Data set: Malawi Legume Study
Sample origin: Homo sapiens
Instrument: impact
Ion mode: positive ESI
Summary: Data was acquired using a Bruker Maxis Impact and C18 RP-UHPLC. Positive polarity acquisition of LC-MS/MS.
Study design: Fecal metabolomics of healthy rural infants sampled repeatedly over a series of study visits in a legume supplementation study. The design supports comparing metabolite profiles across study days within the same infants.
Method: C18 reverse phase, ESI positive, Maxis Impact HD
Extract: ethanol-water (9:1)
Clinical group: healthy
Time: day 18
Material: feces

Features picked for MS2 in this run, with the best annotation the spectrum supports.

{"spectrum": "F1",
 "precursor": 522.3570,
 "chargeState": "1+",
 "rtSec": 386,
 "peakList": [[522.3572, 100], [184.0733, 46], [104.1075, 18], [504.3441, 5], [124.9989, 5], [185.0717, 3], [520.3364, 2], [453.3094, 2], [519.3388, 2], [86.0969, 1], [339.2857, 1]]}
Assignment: lysophosphatidylcholine; LPC 18:1; C26H52NO7P; [M+H]+.
Assigned peaks: 104.1075 C5H14NO+; 124.9989 C2H6O4P+; 184.0733 C5H15NO4P+; 504.3441 C26H51NO6P+; 522.3572 C26H53NO7P+ precursor

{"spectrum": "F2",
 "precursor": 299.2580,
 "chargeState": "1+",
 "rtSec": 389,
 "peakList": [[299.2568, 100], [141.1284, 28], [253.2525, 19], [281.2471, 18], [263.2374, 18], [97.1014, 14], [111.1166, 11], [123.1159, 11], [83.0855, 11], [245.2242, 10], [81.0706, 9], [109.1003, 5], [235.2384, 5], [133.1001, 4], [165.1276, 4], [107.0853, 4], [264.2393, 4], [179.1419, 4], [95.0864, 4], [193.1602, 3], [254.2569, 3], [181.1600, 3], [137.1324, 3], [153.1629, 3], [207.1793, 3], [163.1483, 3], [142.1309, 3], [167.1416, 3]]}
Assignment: The ion is C18H35O3+. Likely class: Fatty Acyls. (p = 1.00).
Assigned peaks: 81.0706 C6H9+; 83.0855 C6H11+; 95.0864 C7H11+; 97.1014 C7H13+; 107.0853 C8H11+; 109.1003 C8H13+; 111.1166 C8H15+; 123.1159 C9H15+; 137.1324 C10H17+; 141.1284 C9H17O+; 153.1629 C11H21+; 163.1483 C12H19+; 253.2525 C17H33O+; 263.2374 C18H31O+; 281.2471 C18H33O2+; 299.2568 C18H35O3+ precursor

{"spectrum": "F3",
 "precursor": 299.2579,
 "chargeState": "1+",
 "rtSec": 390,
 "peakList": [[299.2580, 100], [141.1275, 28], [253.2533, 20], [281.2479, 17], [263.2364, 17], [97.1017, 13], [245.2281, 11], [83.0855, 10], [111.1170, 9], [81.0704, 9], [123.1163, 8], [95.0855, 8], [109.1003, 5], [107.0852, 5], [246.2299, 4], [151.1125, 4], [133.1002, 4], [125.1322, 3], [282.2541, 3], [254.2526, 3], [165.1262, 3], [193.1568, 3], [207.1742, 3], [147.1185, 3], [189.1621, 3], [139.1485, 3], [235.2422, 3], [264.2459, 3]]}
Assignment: The ion is C18H35O3+. Likely class: Fatty Acyls. (p = 1.00).
Assigned peaks: 81.0704 C6H9+; 83.0855 C6H11+; 95.0855 C7H11+; 97.1017 C7H13+; 107.0852 C8H11+; 109.1003 C8H13+; 111.1170 C8H15+; 123.1163 C9H15+; 125.1322 C9H17+; 139.1485 C10H19+; 141.1275 C9H17O+; 151.1125 C10H15O+; 235.2422 C17H31+; 253.2533 C17H33O+; 263.2364 C18H31O+; 281.2479 C18H33O2+; 299.2580 C18H35O3+ precursor

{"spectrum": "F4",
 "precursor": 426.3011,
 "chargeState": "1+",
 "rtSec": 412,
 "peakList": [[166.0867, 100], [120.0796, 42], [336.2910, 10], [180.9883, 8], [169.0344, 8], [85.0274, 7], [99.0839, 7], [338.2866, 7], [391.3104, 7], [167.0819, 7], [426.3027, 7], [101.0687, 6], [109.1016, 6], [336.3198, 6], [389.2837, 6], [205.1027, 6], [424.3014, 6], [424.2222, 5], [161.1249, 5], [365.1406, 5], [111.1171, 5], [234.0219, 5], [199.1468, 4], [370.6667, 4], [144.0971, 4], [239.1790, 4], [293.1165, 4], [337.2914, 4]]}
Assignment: Likely formula C27H39NO3 ([M+H]+, ion C27H40NO3+). Likely class: Carboxylic acids and derivatives. (p = 0.96).
Assigned peaks: 109.1016 C8H13+; 111.1171 C8H15+; 166.0867 C9H12NO2+; 239.1790 C18H23+; 426.3027 C27H40NO3+ precursor

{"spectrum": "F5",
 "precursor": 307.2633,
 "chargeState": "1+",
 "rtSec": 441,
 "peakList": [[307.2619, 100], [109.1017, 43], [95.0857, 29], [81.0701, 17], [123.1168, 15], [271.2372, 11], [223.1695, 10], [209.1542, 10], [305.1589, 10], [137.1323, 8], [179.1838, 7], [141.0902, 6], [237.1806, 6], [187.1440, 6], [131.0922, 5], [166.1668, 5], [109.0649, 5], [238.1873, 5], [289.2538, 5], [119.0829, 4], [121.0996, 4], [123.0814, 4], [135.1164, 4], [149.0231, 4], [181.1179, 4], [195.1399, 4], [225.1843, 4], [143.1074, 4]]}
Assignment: The ion is C20H35O2+. (p = 1.00).
Assigned peaks: 81.0701 C6H9+; 95.0857 C7H11+; 109.0649 C7H9O+; 109.1017 C8H13+; 123.0814 C8H11O+; 123.1168 C9H15+; 135.1164 C10H15+; 137.1323 C10H17+; 141.0902 C8H13O2+; 143.1074 C8H15O2+; 209.1542 C13H21O2+; 223.1695 C14H23O2+; 225.1843 C14H25O2+; 289.2538 C20H33O+; 307.2619 C20H35O2+ precursor

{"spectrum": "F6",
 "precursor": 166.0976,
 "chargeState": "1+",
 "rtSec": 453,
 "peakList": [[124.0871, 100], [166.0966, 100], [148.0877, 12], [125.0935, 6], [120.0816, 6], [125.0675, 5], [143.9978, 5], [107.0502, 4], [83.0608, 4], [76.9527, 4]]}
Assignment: Likely formula C8H11N3O ([M+H]+, ion C8H12N3O+). Likely class: Organonitrogen compounds. (p = 0.98).
Assigned peaks: 124.0871 C6H10N3+; 148.0877 C8H10N3+; 166.0966 C8H12N3O+ precursor
Chance of each structure for C8H11N3O [M+H]+: 0.05 N-(4,6-dimethylpyrimidin-2-yl)acetamide, CC(=O)Nc1nc(C)cc(C)n1; 0.05 N-(2,5-dimethylpyrimidin-4-yl)acetamide, CC(=O)Nc1nc(C)ncc1C (in silico); 0.90 not listed

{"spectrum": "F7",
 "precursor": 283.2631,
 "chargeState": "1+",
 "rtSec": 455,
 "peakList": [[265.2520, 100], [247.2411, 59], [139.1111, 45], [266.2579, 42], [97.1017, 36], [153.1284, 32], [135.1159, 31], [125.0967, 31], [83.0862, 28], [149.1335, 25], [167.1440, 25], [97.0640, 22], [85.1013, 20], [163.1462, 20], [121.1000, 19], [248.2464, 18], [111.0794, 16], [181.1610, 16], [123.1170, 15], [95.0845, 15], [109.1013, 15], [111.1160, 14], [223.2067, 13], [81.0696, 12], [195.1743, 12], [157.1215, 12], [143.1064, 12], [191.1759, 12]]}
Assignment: The ion is C18H35O2+. (p = 1.00).
Assigned peaks: 81.0696 C6H9+; 83.0862 C6H11+; 85.1013 C6H13+; 97.0640 C6H9O+; 97.1017 C7H13+; 109.1013 C8H13+; 111.1160 C8H15+; 123.1170 C9H15+; 125.0967 C8H13O+; 139.1111 C9H15O+; 143.1064 C8H15O2+; 149.1335 C11H17+; 153.1284 C10H17O+; 157.1215 C9H17O2+; 167.1440 C11H19O+; 195.1743 C13H23O+; 223.2067 C15H27O+; 247.2411 C18H31+; 265.2520 C18H33O+

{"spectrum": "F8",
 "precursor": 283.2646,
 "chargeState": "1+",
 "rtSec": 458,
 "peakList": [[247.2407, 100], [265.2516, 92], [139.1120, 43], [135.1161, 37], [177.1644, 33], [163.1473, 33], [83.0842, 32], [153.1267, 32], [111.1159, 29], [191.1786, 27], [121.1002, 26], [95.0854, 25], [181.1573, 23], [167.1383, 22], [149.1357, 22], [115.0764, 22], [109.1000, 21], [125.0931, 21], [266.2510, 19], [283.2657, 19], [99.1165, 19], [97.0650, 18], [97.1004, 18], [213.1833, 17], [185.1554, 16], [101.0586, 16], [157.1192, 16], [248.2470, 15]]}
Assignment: The ion is C18H35O2+. (p = 1.00).
Assigned peaks: 95.0854 C7H11+; 97.0650 C6H9O+; 97.1004 C7H13+; 99.1165 C7H15+; 115.0764 C6H11O2+; 121.1002 C9H13+; 135.1161 C10H15+; 139.1120 C9H15O+; 153.1267 C10H17O+; 247.2407 C18H31+; 265.2516 C18H33O+; 283.2657 C18H35O2+ precursor

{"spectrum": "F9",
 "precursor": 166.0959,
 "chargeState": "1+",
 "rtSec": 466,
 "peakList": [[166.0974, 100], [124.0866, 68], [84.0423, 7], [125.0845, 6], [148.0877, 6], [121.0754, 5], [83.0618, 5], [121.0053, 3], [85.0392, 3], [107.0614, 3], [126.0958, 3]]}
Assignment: Likely formula C8H11N3O ([M+H]+, ion C8H12N3O+). Likely class: Organonitrogen compounds. (p = 0.95).
Assigned peaks: 85.0392 C3H5N2O+; 121.0754 C7H9N2+; 124.0866 C6H10N3+; 148.0877 C8H10N3+; 166.0974 C8H12N3O+ precursor
Chance of each structure for C8H11N3O [M+H]+: 0.08 N-(2,5-dimethylpyrimidin-4-yl)acetamide, CC(=O)Nc1nc(C)ncc1C (in silico); 0.06 N-(2,6-dimethylpyrimidin-4-yl)acetamide, CC(=O)Nc1cc(C)nc(C)n1 (in silico); 0.06 N-(4,6-dimethylpyrimidin-2-yl)acetamide, CC(=O)Nc1nc(C)cc(C)n1; 0.80 not listed

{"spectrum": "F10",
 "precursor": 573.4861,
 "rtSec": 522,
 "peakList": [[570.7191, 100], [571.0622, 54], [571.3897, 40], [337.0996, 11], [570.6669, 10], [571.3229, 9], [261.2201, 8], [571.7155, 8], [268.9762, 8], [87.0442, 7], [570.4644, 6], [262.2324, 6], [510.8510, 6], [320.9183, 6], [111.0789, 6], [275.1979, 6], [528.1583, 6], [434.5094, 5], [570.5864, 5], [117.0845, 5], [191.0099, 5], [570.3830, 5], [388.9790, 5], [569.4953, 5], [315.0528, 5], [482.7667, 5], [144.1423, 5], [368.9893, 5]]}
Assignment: No confident match or formula.

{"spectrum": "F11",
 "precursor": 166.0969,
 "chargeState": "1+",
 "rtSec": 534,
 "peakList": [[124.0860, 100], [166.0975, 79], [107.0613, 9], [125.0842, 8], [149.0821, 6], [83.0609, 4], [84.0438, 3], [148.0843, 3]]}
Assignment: Likely formula C8H11N3O ([M+H]+, ion C8H12N3O+). (p = 0.98).
Assigned peaks: 83.0609 C4H7N2+; 107.0613 C6H7N2+; 124.0860 C6H10N3+; 166.0975 C8H12N3O+ precursor

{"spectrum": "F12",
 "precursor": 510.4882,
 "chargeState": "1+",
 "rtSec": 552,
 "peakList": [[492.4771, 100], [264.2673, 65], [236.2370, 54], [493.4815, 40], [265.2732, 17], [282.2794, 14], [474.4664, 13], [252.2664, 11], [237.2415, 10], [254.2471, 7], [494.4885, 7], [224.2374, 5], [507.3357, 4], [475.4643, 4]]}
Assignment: Level 3: Cer 32:1;O2 | C32H63NO3 | [M+H]+.
Assigned peaks: 224.2374 C15H30N+; 236.2370 C16H30N+; 254.2471 C16H32NO+; 264.2673 C18H34N+; 282.2794 C18H36NO+; 474.4664 C32H60NO+; 492.4771 C32H62NO2+

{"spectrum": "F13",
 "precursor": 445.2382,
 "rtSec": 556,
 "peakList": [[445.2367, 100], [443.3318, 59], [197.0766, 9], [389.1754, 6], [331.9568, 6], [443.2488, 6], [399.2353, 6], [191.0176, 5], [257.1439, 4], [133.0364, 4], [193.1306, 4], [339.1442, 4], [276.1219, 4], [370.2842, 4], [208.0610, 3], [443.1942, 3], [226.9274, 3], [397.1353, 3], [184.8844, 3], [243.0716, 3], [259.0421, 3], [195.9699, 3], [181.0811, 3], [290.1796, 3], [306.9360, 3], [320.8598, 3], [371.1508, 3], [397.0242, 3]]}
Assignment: No confident match or formula.

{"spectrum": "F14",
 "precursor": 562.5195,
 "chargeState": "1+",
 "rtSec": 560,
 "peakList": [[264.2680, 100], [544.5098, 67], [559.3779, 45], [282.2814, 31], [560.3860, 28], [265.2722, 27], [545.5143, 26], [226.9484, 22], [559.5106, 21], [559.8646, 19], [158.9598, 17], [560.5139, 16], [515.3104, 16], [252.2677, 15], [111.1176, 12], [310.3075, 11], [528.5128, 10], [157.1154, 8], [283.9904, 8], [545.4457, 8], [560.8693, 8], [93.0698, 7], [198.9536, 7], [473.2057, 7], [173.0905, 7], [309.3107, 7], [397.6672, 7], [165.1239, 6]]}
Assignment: Fragments are those of a ceramide. Mass fits Cer 18:1;O2/18:2, C36H67NO3, as [M+H]+.
Assigned peaks: 93.0698 C7H9+; 111.1176 C8H15+; 252.2677 C17H34N+; 264.2680 C18H34N+; 544.5098 C36H66NO2+

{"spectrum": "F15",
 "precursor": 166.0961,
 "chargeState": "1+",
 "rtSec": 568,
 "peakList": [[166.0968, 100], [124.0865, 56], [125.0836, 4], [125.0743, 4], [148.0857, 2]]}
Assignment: Likely formula C8H11N3O ([M+H]+, ion C8H12N3O+). Likely class: Organonitrogen compounds. (p = 0.98).
Assigned peaks: 124.0865 C6H10N3+; 166.0968 C8H12N3O+ precursor
Chance of each structure for C8H11N3O [M+H]+: 0.08 N-(2,5-dimethylpyrimidin-4-yl)acetamide, CC(=O)Nc1nc(C)ncc1C (in silico); 0.06 N-(2,6-dimethylpyrimidin-4-yl)acetamide, CC(=O)Nc1cc(C)nc(C)n1 (in silico); 0.06 N-(4,6-dimethylpyrimidin-2-yl)acetamide, CC(=O)Nc1nc(C)cc(C)n1; 0.80 not listed

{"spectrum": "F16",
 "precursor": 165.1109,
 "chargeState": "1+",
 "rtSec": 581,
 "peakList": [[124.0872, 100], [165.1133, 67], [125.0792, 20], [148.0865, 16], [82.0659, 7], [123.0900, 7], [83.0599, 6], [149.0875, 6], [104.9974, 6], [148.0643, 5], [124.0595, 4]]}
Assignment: The ion is C8H13N4+. (p = 0.92).
Assigned peaks: 82.0659 C5H8N+; 83.0599 C4H7N2+; 124.0872 C6H10N3+; 148.0865 C8H10N3+; 165.1133 C8H13N4+ precursor

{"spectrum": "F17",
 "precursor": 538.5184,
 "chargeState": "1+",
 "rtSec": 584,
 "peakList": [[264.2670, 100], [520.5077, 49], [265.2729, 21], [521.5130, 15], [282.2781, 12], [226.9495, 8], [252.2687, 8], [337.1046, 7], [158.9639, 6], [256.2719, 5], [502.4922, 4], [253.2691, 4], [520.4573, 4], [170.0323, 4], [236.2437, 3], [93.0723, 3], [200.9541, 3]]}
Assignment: Head-group and chain ions give ceramide: Cer 18:1;O2/16:0, C34H67NO3, [M+H]+. Double-bond positions are not determined.
Assigned peaks: 252.2687 C17H34N+; 282.2781 C18H36NO+; 520.5077 C34H66NO2+

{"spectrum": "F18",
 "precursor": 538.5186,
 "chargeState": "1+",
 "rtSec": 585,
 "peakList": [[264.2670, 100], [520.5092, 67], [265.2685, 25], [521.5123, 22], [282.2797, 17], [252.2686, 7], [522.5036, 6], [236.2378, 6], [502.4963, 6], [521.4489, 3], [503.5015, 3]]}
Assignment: Cer 18:1;O2/16:0, C34H67NO3, [M+H]+; ceramide by its class-specific fragments.
Assigned peaks: 236.2378 C16H30N+; 252.2686 C17H34N+; 282.2797 C18H36NO+; 502.4963 C34H64NO+; 520.5092 C34H66NO2+

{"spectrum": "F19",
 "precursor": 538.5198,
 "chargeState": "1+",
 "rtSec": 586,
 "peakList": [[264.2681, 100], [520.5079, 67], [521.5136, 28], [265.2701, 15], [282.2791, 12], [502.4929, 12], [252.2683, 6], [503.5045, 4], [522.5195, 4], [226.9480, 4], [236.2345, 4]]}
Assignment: Cer 18:1;O2/16:0, C34H67NO3, [M+H]+; ceramide by its class-specific fragments.
Assigned peaks: 252.2683 C17H34N+; 264.2681 C18H34N+; 282.2791 C18H36NO+; 520.5079 C34H66NO2+

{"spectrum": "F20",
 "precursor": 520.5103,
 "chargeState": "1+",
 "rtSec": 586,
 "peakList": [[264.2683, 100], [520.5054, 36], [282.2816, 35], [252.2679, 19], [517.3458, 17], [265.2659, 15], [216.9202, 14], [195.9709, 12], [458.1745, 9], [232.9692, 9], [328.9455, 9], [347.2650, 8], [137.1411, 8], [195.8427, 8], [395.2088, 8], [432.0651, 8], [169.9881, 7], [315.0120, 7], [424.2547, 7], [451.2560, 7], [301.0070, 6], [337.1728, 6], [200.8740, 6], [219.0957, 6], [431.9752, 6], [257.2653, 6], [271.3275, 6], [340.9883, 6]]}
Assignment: The ion is C34H66NO2+. Likely class: Sphingolipids. (p = 0.99).
Assigned peaks: 252.2679 C17H34N+; 264.2683 C18H34N+; 520.5054 C34H66NO2+ precursor

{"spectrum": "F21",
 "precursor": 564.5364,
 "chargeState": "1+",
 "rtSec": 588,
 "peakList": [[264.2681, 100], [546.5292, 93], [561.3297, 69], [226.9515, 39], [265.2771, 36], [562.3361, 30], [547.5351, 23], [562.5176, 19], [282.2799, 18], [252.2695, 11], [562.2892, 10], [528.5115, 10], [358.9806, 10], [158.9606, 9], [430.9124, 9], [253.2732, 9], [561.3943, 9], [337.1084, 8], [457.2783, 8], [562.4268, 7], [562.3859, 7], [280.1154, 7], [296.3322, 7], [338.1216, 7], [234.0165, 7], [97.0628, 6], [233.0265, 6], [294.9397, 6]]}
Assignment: Cer 18:1;O2/18:1, C36H69NO3, [M+H]+; ceramide by its class-specific fragments. Double-bond positions are not determined.
Assigned peaks: 252.2695 C17H34N+; 264.2681 C18H34N+; 282.2799 C18H36NO+; 296.3322 C20H42N+; 528.5115 C36H66NO+

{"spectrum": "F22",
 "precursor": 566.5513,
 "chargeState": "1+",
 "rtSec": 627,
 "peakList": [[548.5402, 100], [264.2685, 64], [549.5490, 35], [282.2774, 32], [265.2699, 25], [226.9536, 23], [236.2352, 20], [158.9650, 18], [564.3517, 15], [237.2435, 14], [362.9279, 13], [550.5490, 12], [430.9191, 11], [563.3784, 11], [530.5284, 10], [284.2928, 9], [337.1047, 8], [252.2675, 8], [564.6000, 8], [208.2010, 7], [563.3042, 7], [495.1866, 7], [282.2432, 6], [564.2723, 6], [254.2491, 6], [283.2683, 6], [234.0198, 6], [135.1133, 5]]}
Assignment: Fragments are those of a ceramide. Mass fits Cer 36:1;O2, C36H71NO3, as [M+H]+.
Assigned peaks: 252.2675 C17H34N+; 254.2491 C16H32NO+; 264.2685 C18H34N+; 282.2432 C17H32NO2+; 530.5284 C36H68NO+; 548.5402 C36H70NO2+
